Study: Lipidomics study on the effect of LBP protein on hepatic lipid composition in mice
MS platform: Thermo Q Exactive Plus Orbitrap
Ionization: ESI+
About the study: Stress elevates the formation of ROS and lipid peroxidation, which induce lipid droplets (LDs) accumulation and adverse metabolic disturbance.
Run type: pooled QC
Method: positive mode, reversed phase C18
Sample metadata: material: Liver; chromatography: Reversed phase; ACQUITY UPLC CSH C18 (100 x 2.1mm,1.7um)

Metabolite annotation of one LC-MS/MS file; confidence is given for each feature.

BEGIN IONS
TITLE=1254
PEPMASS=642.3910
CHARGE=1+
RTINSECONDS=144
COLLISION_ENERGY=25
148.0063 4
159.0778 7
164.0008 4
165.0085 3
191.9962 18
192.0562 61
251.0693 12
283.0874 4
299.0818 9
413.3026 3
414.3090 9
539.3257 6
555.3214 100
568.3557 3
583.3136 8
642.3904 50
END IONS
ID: Unassigned.

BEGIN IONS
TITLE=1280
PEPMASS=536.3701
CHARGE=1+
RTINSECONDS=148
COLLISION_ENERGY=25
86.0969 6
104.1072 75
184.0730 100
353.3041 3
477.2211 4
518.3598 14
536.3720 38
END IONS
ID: lysophosphatidylcholine; LPC 19:1; C27H54NO7P; [M+H]+.
Annotated peaks: m/z 536.3720 precursor; m/z 518.3598 C27H53NO6P+ (H2O lost); m/z 184.0730 C5H15NO4P+; m/z 104.1072 C5H14NO+; m/z 86.0969 C5H12N+

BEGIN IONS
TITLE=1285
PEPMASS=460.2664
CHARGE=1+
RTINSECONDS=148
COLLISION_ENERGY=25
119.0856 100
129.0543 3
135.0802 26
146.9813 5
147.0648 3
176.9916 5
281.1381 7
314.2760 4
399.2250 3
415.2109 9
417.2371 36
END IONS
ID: Not annotated.

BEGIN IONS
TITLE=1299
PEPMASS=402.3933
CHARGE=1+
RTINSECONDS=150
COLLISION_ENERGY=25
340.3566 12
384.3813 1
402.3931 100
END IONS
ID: Ion C24H52NO3+, likely [M+H]+ of C24H51NO3; structure open. Class: Organonitrogen compounds.
Annotated peaks: m/z 402.3931 precursor; m/z 340.3566 C22H46NO+ (C2H6O2 lost)
Ranked candidates for C24H51NO3 [M+H]+: 0.49 2-[2-(2-hydroxyethoxy)ethyl-octadecylamino]ethanol, CCCCCCCCCCCCCCCCCCN(CCO)CCOCCO; 0.51 none of these

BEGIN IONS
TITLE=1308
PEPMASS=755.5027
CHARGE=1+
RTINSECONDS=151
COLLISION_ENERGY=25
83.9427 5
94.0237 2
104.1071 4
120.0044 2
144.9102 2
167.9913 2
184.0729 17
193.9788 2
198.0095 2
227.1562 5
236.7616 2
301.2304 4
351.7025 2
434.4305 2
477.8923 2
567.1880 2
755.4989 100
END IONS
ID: No confident match or formula.

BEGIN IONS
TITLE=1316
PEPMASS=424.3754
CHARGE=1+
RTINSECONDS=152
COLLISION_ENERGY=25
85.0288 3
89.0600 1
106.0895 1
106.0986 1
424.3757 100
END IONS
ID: The ion is C24H51NNaO3+. Another ion of the same compound would help confirm this.
Annotated peaks: m/z 424.3757 precursor; m/z 85.0288 C4H5O2+

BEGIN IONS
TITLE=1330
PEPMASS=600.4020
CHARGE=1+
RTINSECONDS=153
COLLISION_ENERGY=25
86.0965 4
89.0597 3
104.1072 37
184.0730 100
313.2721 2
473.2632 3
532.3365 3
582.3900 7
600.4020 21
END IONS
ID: Level 3: LPC 24:4 | C32H58NO7P | [M+H]+.
Annotated peaks: m/z 600.4020 precursor; m/z 184.0730 C5H15NO4P+; m/z 104.1072 C5H14NO+; m/z 86.0965 C5H12N+

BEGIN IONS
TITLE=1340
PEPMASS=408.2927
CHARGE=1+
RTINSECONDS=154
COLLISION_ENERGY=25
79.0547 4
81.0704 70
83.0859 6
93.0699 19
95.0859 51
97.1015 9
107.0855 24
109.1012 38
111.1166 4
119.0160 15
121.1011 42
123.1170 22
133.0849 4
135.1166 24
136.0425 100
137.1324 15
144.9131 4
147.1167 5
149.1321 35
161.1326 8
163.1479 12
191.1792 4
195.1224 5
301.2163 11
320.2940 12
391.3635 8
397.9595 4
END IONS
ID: Ion C24H42NO2S+, likely [M+H]+ of C24H41NO2S; structure open. Class: Prenol lipids.
Annotated peaks: m/z 320.2940 C21H38NO+ (C3H4OS lost); m/z 301.2163 C20H29O2+; m/z 163.1479 C12H19+; m/z 161.1326 C12H17+; m/z 149.1321 C11H17+; m/z 147.1167 C11H15+; m/z 137.1324 C10H17+; m/z 136.0425 C4H10NO2S+; m/z 135.1166 C10H15+; m/z 123.1170 C9H15+; m/z 121.1011 C9H13+; m/z 119.0160 C4H7O2S+; m/z 109.1012 C8H13+; m/z 107.0855 C8H11+; m/z 97.1015 C7H13+; m/z 95.0859 C7H11+; m/z 93.0699 C7H9+; m/z 83.0859 C6H11+; m/z 81.0704 C6H9+; m/z 79.0547 C6H7+
Ranked candidates for C24H41NO2S [M+H]+: 0.37 COC(=O)C(N)CSCC=C(C)CCC=C(C)CCC=C(C)CCC=C(C)C; 0.04 COC(=O)C(CS)NCC=C(C)CCC=C(C)CCC=C(C)CCC=C(C)C; 0.03 COC(=O)C(N)CSC(C=C(C)CCC=C(C)C)CC=C(C)CCC=C(C)C; 0.56 none of these

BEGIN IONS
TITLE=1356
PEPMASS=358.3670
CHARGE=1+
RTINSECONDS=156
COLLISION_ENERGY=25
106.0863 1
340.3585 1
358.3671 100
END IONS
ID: The ion is C22H48NO2+.
Annotated peaks: m/z 358.3671 precursor; m/z 340.3585 C22H46NO+ (H2O lost)

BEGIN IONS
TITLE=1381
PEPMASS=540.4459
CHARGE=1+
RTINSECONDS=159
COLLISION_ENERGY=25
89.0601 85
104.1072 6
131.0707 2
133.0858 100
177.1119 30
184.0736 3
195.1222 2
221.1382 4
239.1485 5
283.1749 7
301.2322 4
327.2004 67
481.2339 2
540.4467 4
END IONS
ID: Ion C28H62NO8+, likely [M+NH4]+ of C28H58O8; structure open. Class: Organooxygen compounds.
Annotated peaks: m/z 540.4467 precursor; m/z 327.2004 C14H31O8+; m/z 283.1749 C12H27O7+; m/z 239.1485 C10H23O6+
Ranked candidates for C28H58O8 [M+NH4]+: 0.54 CCCCCCCCCCCCCCOCCOCCOCCOCCOCCOCCOCCO; 0.46 none of these

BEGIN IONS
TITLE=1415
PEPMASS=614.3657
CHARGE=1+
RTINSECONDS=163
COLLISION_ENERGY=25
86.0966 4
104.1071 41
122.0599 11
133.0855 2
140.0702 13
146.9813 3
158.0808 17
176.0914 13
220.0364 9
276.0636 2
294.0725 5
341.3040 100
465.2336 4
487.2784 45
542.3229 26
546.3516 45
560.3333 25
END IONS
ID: Not annotated.

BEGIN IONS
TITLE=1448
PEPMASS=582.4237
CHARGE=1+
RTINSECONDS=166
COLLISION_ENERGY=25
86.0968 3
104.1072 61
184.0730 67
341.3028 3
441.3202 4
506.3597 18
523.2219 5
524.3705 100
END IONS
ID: Unassigned.

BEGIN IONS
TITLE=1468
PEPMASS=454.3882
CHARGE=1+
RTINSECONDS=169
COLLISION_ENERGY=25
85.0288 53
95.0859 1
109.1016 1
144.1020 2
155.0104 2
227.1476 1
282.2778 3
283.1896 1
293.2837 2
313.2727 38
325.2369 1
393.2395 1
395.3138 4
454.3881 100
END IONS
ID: [M+H]+ of CAR 20:1, C27H51NO4 (rule-based lipid annotation).
Annotated peaks: m/z 454.3881 precursor; m/z 85.0288 C4H5O2+

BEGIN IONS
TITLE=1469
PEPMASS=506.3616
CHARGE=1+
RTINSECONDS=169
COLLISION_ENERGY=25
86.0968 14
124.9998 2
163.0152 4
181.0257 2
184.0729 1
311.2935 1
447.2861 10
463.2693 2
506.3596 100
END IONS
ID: The ion is C26H53NO6P+. Class: Glycerophospholipids.
Annotated peaks: m/z 506.3596 precursor; m/z 447.2861 C23H44O6P+ (C3H9N lost); m/z 184.0729 C5H15NO4P+; m/z 181.0257 C5H10O5P+; m/z 163.0152 C5H8O4P+; m/z 124.9998 C2H6O4P+; m/z 86.0968 C5H12N+

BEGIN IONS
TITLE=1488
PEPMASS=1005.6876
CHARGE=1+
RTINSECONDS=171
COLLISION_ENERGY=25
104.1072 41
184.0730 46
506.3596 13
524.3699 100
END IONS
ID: Unassigned.

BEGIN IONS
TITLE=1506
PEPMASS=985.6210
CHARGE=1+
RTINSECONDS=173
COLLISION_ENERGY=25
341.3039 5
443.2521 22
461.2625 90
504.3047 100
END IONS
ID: The ion is C46H96N2NaO14P2+.

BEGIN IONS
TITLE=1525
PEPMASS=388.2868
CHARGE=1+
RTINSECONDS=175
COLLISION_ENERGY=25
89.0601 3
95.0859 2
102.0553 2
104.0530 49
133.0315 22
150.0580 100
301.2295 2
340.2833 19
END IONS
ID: Putatively Met-C16:0 (C21H41NO3S, [M+H]+): C(CCCCCCCCCCCCCC)C(=O)NC(CCSC)C(=O)O Chain, branch and double-bond positions are not determined.
Annotated peaks: m/z 150.0580 C5H12NO2S+; m/z 133.0315 C5H9O2S+; m/z 104.0530 C4H10NS+; m/z 102.0553 C4H8NO2+; m/z 95.0859 C7H11+

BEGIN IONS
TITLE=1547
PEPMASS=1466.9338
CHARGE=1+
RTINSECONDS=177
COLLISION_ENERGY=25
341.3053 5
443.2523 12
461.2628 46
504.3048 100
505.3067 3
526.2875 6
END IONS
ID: Not annotated.

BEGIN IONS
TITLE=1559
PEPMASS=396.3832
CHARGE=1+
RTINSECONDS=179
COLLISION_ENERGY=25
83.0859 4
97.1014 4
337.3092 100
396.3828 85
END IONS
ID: Ion C25H50NO2+, likely [M]+ of C25H50NO2; structure open. Class: Organonitrogen compounds.
Annotated peaks: m/z 396.3828 precursor; m/z 337.3092 C22H41O2+ (C3H9N lost)

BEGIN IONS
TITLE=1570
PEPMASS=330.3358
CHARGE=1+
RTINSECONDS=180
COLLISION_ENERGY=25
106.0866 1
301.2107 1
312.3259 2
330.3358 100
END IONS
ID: The ion is C20H44NO2+.
Annotated peaks: m/z 330.3358 precursor; m/z 312.3259 C20H42NO+ (H2O lost)

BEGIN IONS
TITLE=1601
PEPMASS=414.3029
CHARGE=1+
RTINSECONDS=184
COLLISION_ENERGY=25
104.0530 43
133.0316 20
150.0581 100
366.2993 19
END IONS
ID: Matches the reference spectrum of FA 18:1 amide of methionine: C23H43NO3S, ion [M+H]+. Belongs to N-acyl amide.
Annotated peaks: m/z 366.2993 C22H40NO3+ (CH4S lost); m/z 150.0581 C5H12NO2S+; m/z 133.0316 C5H9O2S+; m/z 104.0530 C4H10NS+

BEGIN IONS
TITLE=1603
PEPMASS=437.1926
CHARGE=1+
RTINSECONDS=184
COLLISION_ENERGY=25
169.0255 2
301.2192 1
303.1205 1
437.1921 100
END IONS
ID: The ion is C24H30NaO6+.
Annotated peaks: m/z 437.1921 precursor; m/z 303.1205 C15H20NaO5+; m/z 169.0255 C9H6NaO2+
Ranked candidates for C24H30O6 [M+Na]+: 0.12 CCc1ccc(C2OC3COC(c4ccc(CC)cc4)OC3C(C(O)CO)O2)cc1; 0.10 Dimethyldibenzylidene sorbitol, Cc1ccc(C2OC3COC(c4ccc(C)c(C)c4)OC3C(C(O)CO)O2)cc1C; 0.78 none of these
